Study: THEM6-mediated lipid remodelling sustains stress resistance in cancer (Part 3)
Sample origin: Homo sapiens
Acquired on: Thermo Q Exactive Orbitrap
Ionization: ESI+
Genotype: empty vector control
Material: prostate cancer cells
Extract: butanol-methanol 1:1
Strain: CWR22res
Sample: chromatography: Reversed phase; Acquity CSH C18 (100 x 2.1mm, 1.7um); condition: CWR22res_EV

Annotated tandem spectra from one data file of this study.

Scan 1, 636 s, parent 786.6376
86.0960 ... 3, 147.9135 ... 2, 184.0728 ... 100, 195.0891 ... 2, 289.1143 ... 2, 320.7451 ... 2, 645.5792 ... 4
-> Ion formula C45H89NO7P+; adduct and structure open.
Peak formulas, by exact mass: m/z 184.0728 C5H15NO4P+ | m/z 645.5792 C42H77O4+

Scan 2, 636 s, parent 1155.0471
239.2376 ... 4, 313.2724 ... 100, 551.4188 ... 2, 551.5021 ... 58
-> Tentative composition C70H140NO10+.
Peak formulas, by exact mass: m/z 313.2724 C19H37O3+

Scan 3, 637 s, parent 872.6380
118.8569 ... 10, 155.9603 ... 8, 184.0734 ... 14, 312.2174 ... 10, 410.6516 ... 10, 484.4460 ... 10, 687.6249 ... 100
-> Fragments are those of a phosphatidylserine. Mass fits PS 42:2, C48H90NO10P, as [M+H]+.
Peak formulas, by exact mass: m/z 312.2174 C17H30NO4+ | m/z 687.6249 C45H83O4+

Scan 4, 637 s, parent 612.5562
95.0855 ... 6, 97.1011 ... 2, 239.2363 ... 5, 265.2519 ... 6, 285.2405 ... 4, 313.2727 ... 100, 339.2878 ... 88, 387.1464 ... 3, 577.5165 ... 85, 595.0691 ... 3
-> Level 3: DG 16:0_18:1 | C37H70O5 | [M+NH4]+.
Peak formulas, by exact mass: m/z 95.0855 C7H11+ | m/z 239.2363 C16H31O+ | m/z 265.2519 C18H33O+ | m/z 285.2405 C17H33O3+ | m/z 313.2727 C19H37O3+ | m/z 339.2878 C21H39O3+ | m/z 577.5165 C37H69O4+ (loss of H2O + NH3)

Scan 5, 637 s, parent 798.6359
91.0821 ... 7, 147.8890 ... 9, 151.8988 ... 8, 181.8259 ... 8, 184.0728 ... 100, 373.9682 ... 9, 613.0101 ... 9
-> Level 3: PC O-38:3 | C46H88NO7P | [M+H]+.
Peak formulas, by exact mass: m/z 184.0728 C5H15NO4P+

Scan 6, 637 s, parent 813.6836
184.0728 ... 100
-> [M+H]+ of SM 42:2;O2, C47H93N2O6P.
Peak formulas, by exact mass: m/z 184.0728 C5H15NO4P+

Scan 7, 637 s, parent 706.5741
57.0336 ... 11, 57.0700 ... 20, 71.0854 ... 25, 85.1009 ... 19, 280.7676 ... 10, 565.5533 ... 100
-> Ion formula C39H81NO7P+; adduct and structure open. Class: Glycerophospholipids.
Peak formulas, by exact mass: m/z 57.0336 C3H5O+ | m/z 57.0700 C4H9+ | m/z 71.0854 C5H11+ | m/z 85.1009 C6H13+ | m/z 565.5533 C37H73O3+

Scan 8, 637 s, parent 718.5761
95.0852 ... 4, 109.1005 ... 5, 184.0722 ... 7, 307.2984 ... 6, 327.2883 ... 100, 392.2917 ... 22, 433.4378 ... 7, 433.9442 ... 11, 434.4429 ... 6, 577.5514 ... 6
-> Ion formula C40H81NO7P+; adduct and structure open.
Peak formulas, by exact mass: m/z 95.0852 C7H11+ | m/z 109.1005 C8H13+ | m/z 184.0722 C5H15NO4P+ | m/z 307.2984 C21H39O+ | m/z 327.2883 C20H39O3+ | m/z 433.4378 C30H57O+ | m/z 577.5514 C38H73O3+

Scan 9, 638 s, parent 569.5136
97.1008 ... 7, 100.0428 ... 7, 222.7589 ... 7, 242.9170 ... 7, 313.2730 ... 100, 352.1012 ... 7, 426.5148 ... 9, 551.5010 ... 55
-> Tentative composition C35H69O5+.
Peak formulas, by exact mass: m/z 97.1008 C7H13+ | m/z 313.2730 C19H37O3+ | m/z 551.5010 C35H67O4+ (loss of H2O)

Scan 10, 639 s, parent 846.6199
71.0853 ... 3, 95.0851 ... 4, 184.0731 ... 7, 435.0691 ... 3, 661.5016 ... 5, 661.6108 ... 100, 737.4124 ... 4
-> Fragments are those of a phosphatidylserine. Mass fits PS 40:1, C46H88NO10P, as [M+H]+.
Peak formulas, by exact mass: m/z 661.6108 C43H81O4+

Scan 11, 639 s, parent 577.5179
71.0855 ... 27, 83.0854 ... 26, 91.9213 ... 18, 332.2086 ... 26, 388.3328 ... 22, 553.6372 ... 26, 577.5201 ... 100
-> Ion formula C37H69O4+; adduct and structure open. Another ion of the same compound would help confirm this.
Peak formulas, by exact mass: m/z 71.0855 C5H11+ | m/z 83.0854 C6H11+ | m/z 388.3328 C26H44O2+• | m/z 577.5201 C37H69O4+ (precursor)

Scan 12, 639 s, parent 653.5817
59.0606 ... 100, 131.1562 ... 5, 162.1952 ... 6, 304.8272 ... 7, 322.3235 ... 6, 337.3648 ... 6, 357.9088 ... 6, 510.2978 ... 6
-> Ion formula C39H77N2O5+; adduct and structure open. Another ion of the same compound would help confirm this.
Peak formulas, by exact mass: m/z 59.0606 C2H7N2+

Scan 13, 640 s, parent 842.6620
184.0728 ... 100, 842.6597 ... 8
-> Ion C48H93NO8P+, likely [M+H]+ of C48H92NO8P; structure open. Class: Glycerophospholipids.
Peak formulas, by exact mass: m/z 184.0728 C5H15NO4P+ | m/z 842.6597 C48H93NO8P+ (precursor)

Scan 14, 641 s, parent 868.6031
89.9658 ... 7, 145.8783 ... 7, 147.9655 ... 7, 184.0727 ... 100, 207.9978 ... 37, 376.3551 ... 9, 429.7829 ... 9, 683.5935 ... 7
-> Ion formula C46H88NNaO10P+; adduct and structure open. Class: Glycerophospholipids. Another ion of the same compound would help confirm this.
Peak formulas, by exact mass: m/z 207.9978 C3H8NNaO6P+

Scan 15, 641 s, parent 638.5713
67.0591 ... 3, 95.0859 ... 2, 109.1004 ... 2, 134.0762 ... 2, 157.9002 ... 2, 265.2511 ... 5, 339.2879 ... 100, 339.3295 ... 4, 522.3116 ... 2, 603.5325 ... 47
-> Fragments are those of a diacylglycerol. Mass fits DG 18:1_18:1, C39H72O5, as [M+NH4]+.
Peak formulas, by exact mass: m/z 265.2511 C18H33O+ | m/z 339.2879 C21H39O3+ | m/z 603.5325 C39H71O4+ (loss of H2O + NH3)

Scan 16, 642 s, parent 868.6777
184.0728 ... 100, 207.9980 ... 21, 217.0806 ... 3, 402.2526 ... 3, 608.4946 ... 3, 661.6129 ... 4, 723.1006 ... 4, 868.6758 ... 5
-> Level 3: PC 42:3 | C50H94NO8P | [M+H]+. Only the total of carbons and double bonds is known.
Peak formulas, by exact mass: m/z 184.0728 C5H15NO4P+ | m/z 868.6758 C50H95NO8P+ (precursor)

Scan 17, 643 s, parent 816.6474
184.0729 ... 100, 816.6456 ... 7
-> Ion C46H91NO8P+, likely [M+H]+ of C46H90NO8P; structure open.
Peak formulas, by exact mass: m/z 184.0729 C5H15NO4P+ | m/z 816.6456 C46H91NO8P+ (precursor)

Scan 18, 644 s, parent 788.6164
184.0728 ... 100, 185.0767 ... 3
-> [M+H]+ of PC 36:1, C44H86NO8P.
Peak formulas, by exact mass: m/z 184.0728 C5H15NO4P+

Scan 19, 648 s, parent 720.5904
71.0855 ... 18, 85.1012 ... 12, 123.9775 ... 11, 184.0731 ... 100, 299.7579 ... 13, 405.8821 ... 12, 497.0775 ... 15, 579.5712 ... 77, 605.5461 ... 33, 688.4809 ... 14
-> Ion formula C40H83NO7P+; adduct and structure open.
Peak formulas, by exact mass: m/z 71.0855 C5H11+ | m/z 85.1012 C6H13+ | m/z 184.0731 C5H15NO4P+ | m/z 579.5712 C38H75O3+ | m/z 605.5461 C39H73O4+

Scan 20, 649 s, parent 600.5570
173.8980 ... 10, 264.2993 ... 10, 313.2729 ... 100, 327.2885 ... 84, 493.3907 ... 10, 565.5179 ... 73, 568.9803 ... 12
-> Lipid: DG 16:0_17:0 (C36H70O5, [M+NH4]+). The spectrum gives chain length, not branching or attachment site.
Peak formulas, by exact mass: m/z 313.2729 C19H37O3+ | m/z 327.2885 C20H39O3+ | m/z 565.5179 C36H69O4+ (loss of H2O + NH3)

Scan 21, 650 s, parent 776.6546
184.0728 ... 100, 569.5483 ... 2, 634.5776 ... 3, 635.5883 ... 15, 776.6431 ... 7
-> Level 3: PC O-36:0 | C44H90NO7P | [M+H]+.
Peak formulas, by exact mass: m/z 184.0728 C5H15NO4P+ | m/z 776.6431 C44H91NO7P+ (precursor)

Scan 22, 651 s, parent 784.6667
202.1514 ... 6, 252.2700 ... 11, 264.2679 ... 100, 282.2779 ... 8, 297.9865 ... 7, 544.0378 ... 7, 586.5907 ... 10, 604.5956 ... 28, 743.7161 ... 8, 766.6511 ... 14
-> Level 3: HexCer 18:1;O2/22:0 | C46H89NO8 | [M+H]+. Double-bond positions are not determined.
Peak formulas, by exact mass: m/z 264.2679 C18H34N+ | m/z 282.2779 C18H36NO+ | m/z 586.5907 C40H76NO+ | m/z 766.6511 C46H88NO7+ (loss of H2O)

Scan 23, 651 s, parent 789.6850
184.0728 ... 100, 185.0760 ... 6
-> [M+H]+ of SM 40:0;O2, C45H93N2O6P (rule-based lipid annotation).
Peak formulas, by exact mass: m/z 184.0728 C5H15NO4P+

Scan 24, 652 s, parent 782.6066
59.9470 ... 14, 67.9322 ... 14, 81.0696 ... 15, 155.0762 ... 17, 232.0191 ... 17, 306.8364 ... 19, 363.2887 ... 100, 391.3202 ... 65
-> Ion formula C45H85NO7P+; adduct and structure open.
Peak formulas, by exact mass: m/z 81.0696 C6H9+ | m/z 363.2887 C23H39O3+ | m/z 391.3202 C25H43O3+

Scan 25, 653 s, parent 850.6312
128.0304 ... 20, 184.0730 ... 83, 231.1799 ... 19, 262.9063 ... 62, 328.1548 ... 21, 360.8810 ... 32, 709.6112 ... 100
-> Ion formula C49H89NO8P+; adduct and structure open.
Peak formulas, by exact mass: m/z 184.0730 C5H15NO4P+ | m/z 328.1548 C19H22NO4+ | m/z 709.6112 C47H81O4+

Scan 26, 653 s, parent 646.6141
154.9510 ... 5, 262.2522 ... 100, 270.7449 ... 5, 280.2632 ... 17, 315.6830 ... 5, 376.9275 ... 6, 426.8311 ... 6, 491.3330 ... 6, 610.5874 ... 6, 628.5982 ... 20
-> Ion C42H80NO3+, likely [M+H]+ of C42H79NO3; structure open. Class: Fatty Acyls.
Peak formulas, by exact mass: m/z 262.2522 C18H32N+ | m/z 280.2632 C18H34NO+ | m/z 610.5874 C42H76NO+ (loss of 2 H2O) | m/z 628.5982 C42H78NO2+ (loss of H2O)

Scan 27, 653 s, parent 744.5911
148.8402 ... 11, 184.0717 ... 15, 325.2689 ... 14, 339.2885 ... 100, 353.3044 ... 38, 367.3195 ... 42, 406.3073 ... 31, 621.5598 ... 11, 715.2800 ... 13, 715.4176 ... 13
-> Ion C42H83NO7P+, likely [M+H]+ of C42H82NO7P; structure open.
Peak formulas, by exact mass: m/z 184.0717 C9H12O4+• | m/z 339.2885 C21H39O3+ | m/z 353.3044 C22H41O3+ | m/z 367.3195 C23H43O3+

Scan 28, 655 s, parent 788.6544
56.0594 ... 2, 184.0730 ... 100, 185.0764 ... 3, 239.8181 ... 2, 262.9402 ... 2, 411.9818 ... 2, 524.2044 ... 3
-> Level 3: PC O-37:1 | C45H90NO7P | [M+H]+.
Peak formulas, by exact mass: m/z 184.0730 C5H15NO4P+

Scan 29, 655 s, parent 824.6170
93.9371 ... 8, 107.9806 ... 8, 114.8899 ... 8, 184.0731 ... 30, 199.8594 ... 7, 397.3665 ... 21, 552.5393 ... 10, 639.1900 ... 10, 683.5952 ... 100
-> Ion formula C47H87NO8P+; adduct and structure open.
Peak formulas, by exact mass: m/z 184.0731 C5H15NO4P+ | m/z 397.3665 C25H49O3+ | m/z 683.5952 C45H79O4+

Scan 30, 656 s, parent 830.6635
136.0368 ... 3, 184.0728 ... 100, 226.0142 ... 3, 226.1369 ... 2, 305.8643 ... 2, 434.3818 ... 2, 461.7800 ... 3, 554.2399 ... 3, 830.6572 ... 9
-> Fragments are those of a phosphatidylcholine. Mass fits PC 39:1, C47H92NO8P, as [M+H]+.
Peak formulas, by exact mass: m/z 184.0728 C5H15NO4P+ | m/z 830.6572 C47H93NO8P+ (precursor)
